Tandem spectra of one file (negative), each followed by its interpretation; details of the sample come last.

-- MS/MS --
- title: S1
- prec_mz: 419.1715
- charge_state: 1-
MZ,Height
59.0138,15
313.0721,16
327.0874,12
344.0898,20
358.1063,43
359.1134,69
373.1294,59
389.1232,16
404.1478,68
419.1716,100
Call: Level 3: C22H28O8 | [M-H]- | Lyoniresinol or isomer | c1c(C2c3c(cc(OC)c(O)c3OC)CC(CO)C2CO)cc(OC)c(O)c1OC. CE 27.5.
Peak assignments: 419.1716 C22H27O8- (precursor) | 404.1478 C21H24O8-• | 373.1294 C20H21O7- | 359.1134 C19H19O7- | 358.1063 C19H18O7-• | 344.0898 C18H16O7-•

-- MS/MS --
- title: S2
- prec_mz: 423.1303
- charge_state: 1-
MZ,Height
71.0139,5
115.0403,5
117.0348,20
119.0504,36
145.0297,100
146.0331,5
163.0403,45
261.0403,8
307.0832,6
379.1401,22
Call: Likely formula C20H24O10 ([M-H]-, ion C20H23O10-). Likely class: Cinnamic acids and derivatives. CE 27.5.
Peak assignments: 379.1401 C19H23O8- | 307.0832 C15H15O7- | 261.0403 C13H9O6- | 163.0403 C9H7O3- | 145.0297 C9H5O2- | 119.0504 C8H7O- | 117.0348 C8H5O- | 115.0403 C5H7O3- | 71.0139 C3H3O2-

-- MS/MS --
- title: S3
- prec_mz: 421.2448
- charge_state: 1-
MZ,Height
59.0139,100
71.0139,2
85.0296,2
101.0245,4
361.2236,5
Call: The ion is C20H37O9-. CE 27.5.
Peak assignments: 361.2236 C18H33O7- | 59.0139 C2H3O2-

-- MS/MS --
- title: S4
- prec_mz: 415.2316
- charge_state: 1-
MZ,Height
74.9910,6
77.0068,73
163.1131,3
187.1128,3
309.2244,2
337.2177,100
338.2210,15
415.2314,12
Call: The ion is C25H35O3S-. CE 27.5.
Peak assignments: 415.2314 C25H35O3S- (precursor) | 337.2177 C23H29O2- | 77.0068 C2H5OS- | 74.9910 C2H3OS-

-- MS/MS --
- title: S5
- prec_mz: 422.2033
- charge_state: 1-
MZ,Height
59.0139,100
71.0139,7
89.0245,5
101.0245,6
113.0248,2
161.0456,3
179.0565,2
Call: Ion formula probably C18H32NO10-. CE 27.5.
Peak assignments: 101.0245 C4H5O3- | 89.0245 C3H5O3- | 71.0139 C3H3O2- | 59.0139 C2H3O2-

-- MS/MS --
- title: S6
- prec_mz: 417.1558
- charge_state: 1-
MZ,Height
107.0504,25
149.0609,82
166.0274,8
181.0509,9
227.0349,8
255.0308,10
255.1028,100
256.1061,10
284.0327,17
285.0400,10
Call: Likely formula C22H26O8 ([M-H]-, ion C22H25O8-). CE 27.5.
Peak assignments: 285.0400 C15H9O6- | 284.0327 C15H8O6-• | 255.1028 C16H15O3- | 227.0349 C13H7O4- | 181.0509 C9H9O4- | 149.0609 C9H9O2- | 107.0504 C7H7O-

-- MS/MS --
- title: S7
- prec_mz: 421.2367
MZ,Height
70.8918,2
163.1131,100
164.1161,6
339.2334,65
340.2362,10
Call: No confident match or formula. CE 27.5.

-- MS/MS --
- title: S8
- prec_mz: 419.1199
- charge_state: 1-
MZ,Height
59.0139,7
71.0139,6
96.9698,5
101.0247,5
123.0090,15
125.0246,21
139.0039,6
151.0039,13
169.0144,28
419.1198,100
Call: The ion is C17H23O12-. CE 27.5.
Peak assignments: 419.1198 C17H23O12- (precursor) | 169.0144 C7H5O5- | 125.0246 C6H5O3- | 101.0247 C4H5O3- | 71.0139 C3H3O2- | 59.0139 C2H3O2-

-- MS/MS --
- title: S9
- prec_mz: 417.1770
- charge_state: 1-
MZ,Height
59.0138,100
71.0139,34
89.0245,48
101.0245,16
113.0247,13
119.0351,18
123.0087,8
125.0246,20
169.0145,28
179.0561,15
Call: Level 3: related to the [M-H]- ion of 2-(6-hydroxy-2,6-dimethylocta-2,7-dienoxy)-6-(hydroxymethyl)oxane-3,4,5-triol, C=CC(C)(O)CCC=C(C)COC1OC(CO)C(O)C(O)C1O, with +C3H2O3 (+86.0004 Da). Formula C19H30O10, [M-H]-. The link is tentative. CE 27.5.
Peak assignments: 169.0145 C7H5O5- | 125.0246 C6H5O3- | 119.0351 C4H7O4- | 113.0247 C5H5O3- | 101.0245 C4H5O3- | 89.0245 C3H5O3- | 71.0139 C3H3O2- | 59.0138 C2H3O2-

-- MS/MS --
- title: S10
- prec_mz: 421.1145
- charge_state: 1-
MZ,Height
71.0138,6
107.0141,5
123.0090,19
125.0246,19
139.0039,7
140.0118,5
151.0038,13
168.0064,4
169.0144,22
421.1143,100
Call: Likely formula C20H22O10 ([M-H]-, ion C20H21O10-). CE 27.5.
Peak assignments: 421.1143 C20H21O10- (precursor) | 169.0144 C7H5O5- | 168.0064 C7H4O5-• | 140.0118 C6H4O4-• | 125.0246 C6H5O3- | 71.0138 C3H3O2-

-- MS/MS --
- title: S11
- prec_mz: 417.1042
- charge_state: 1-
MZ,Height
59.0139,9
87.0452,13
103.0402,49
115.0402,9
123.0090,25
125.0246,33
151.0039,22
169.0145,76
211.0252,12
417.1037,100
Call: Likely formula C17H22O12 ([M-H]-, ion C17H21O12-). CE 27.5.
Possible structures for C17H22O12 [M-H]- (probability): CC(C)(OC1OC(COC(=O)c2cc(O)c(O)c(O)c2)C(O)C(O)C1O)C(=O)O (in silico): 0.18 | other: 0.82
Peak assignments: 417.1037 C17H21O12- (precursor) | 211.0252 C9H7O6- | 169.0145 C7H5O5- | 125.0246 C6H5O3- | 115.0402 C5H7O3- | 103.0402 C4H7O3- | 87.0452 C4H7O2- | 59.0139 C2H3O2-

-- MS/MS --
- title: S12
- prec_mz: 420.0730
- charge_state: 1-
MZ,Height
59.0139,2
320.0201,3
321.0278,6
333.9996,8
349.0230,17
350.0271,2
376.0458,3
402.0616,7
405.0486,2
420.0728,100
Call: Formula only (level 4): ion C22H14NO8-; adduct uncertain. CE 27.5.
Peak assignments: 420.0728 C22H14NO8- (precursor) | 405.0486 C21H11NO8-• | 402.0616 C22H12NO7- | 59.0139 C2H3O2-

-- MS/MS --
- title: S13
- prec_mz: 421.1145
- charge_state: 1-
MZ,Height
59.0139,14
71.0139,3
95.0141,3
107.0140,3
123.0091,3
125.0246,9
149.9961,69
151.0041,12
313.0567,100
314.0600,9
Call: Likely formula C20H22O10 ([M-H]-, ion C20H21O10-). CE 27.5.
Peak assignments: 313.0567 C13H13O9- | 125.0246 C6H5O3- | 59.0139 C2H3O2-

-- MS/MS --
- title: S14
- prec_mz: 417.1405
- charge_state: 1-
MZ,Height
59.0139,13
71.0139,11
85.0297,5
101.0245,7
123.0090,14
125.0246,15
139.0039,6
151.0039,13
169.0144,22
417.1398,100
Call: Likely formula C18H26O11 ([M-H]-, ion C18H25O11-). CE 27.5.
Possible structures for C18H26O11 [M-H]- (probability): CC(O)CC(C)OC1OC(COC(=O)c2cc(O)c(O)c(O)c2)C(O)C(O)C1O (in silico): 0.11 | other: 0.89
Peak assignments: 417.1398 C18H25O11- (precursor) | 169.0144 C7H5O5- | 125.0246 C6H5O3- | 101.0245 C4H5O3- | 85.0297 C4H5O2- | 71.0139 C3H3O2- | 59.0139 C2H3O2-

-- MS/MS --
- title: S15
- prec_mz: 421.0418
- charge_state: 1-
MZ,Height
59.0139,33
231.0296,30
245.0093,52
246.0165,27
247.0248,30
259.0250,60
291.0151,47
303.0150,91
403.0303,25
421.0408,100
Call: Ion formula probably C18H13O12-. CE 27.5.
Peak assignments: 421.0408 C18H13O12- (precursor) | 403.0303 C18H11O11- | 291.0151 C13H7O8- | 259.0250 C13H7O6- | 247.0248 C12H7O6- | 231.0296 C12H7O5- | 59.0139 C2H3O2-

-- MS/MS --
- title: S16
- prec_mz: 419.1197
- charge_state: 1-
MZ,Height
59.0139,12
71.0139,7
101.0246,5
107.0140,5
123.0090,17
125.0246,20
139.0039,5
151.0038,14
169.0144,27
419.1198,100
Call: Likely formula C17H24O12 ([M-H]-, ion C17H23O12-). CE 27.5.
Peak assignments: 419.1198 C17H23O12- (precursor) | 169.0144 C7H5O5- | 125.0246 C6H5O3- | 101.0246 C4H5O3- | 71.0139 C3H3O2- | 59.0139 C2H3O2-

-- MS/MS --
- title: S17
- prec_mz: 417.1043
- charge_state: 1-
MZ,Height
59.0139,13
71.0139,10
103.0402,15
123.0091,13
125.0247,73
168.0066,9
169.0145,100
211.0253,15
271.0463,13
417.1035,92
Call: Likely formula C17H22O12 ([M-H]-, ion C17H21O12-). CE 27.5.
Possible structures for C17H22O12 [M-H]- (probability): CC(C)(OC1OC(COC(=O)c2cc(O)c(O)c(O)c2)C(O)C(O)C1O)C(=O)O (in silico): 0.18 | other: 0.82
Peak assignments: 417.1035 C17H21O12- (precursor) | 271.0463 C11H11O8- | 211.0253 C9H7O6- | 169.0145 C7H5O5- | 125.0247 C6H5O3- | 103.0402 C4H7O3- | 71.0139 C3H3O2- | 59.0139 C2H3O2-

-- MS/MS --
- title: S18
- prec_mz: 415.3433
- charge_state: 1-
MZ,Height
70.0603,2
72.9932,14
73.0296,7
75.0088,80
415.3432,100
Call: Likely formula C24H48O5 ([M-H]-, ion C24H47O5-). CE 27.5.
Possible structures for C24H48O5 [M-H]- (probability): CCCCCCCCCCCCCCCCCCCC(O)CC(O)C(O)C(=O)O (in silico): 0.09 | CCCCCCCCCCCCCCCCCCCCC(O)C(O)C(O)C(=O)O (in silico): 0.04 | O=C(O)C(O)C(O)CCCCCCCCCCCCCCCCCCCCCO (in silico): 0.04 | other: 0.83
Peak assignments: 415.3432 C24H47O5- (precursor) | 75.0088 C2H3O3- | 73.0296 C3H5O2- | 72.9932 C2HO3-

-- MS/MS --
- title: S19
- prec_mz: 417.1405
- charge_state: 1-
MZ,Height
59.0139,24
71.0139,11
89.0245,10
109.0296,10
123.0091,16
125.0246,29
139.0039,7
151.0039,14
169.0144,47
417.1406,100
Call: Likely formula C18H26O11 ([M-H]-, ion C18H25O11-). CE 27.5.
Possible structures for C18H26O11 [M-H]- (probability): CC(O)CC(C)OC1OC(COC(=O)c2cc(O)c(O)c(O)c2)C(O)C(O)C1O (in silico): 0.11 | other: 0.89
Peak assignments: 417.1406 C18H25O11- (precursor) | 169.0144 C7H5O5- | 125.0246 C6H5O3- | 109.0296 C6H5O2- | 89.0245 C3H5O3- | 71.0139 C3H3O2- | 59.0139 C2H3O2-

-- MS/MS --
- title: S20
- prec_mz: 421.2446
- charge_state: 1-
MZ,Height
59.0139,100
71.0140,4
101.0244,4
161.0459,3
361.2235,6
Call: The ion is C20H37O9-. CE 27.5.
Peak assignments: 361.2235 C18H33O7- | 59.0139 C2H3O2-

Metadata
Organism listed for the study: Punica granatum
MS platform: Q Exactive
Data set: Reference metabolome of Punica granatum, several tissues, redundant spectra removed
